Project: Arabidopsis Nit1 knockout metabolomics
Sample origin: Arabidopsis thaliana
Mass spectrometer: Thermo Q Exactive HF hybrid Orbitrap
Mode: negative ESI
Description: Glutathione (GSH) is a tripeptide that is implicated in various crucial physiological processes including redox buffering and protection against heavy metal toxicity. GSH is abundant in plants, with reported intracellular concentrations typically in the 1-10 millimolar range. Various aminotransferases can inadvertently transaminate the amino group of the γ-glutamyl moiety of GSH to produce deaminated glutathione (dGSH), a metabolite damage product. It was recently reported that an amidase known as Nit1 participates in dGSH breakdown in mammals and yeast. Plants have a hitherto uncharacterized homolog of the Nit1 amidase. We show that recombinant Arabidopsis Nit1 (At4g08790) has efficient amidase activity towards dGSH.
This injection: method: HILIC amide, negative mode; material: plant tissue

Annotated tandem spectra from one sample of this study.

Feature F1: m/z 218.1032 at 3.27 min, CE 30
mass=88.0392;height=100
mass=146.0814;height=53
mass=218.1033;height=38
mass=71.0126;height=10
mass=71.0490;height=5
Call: Neutral formula C9H17NO5 ([M-H]-); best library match pantothenic acid, SMILES CC(C)(CO)C(O)C(=O)NCCC(=O)O.
Peak formulas, by exact mass: m/z 71.0126 C3H3O2-; m/z 71.0490 C4H7O- from *C(C)(C)CO; m/z 88.0392 C3H6NO2-; m/z 146.0814 C6H12NO3- from *NC(=O)C(O)C(C)(C)CO; m/z 218.1033 precursor

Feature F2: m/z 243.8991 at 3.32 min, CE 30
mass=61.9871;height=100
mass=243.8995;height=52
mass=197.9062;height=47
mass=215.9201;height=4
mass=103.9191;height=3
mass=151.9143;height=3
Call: Not annotated.

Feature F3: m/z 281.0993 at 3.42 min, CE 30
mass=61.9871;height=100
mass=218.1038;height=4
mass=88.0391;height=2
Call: The ion is C9H17N2O8-. Confidence 0.96.

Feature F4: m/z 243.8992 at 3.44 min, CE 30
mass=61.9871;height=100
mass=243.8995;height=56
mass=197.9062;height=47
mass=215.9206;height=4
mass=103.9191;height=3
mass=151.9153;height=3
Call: Not annotated.

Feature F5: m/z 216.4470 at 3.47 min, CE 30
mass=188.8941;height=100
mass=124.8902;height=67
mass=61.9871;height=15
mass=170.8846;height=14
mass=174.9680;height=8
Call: Not annotated.
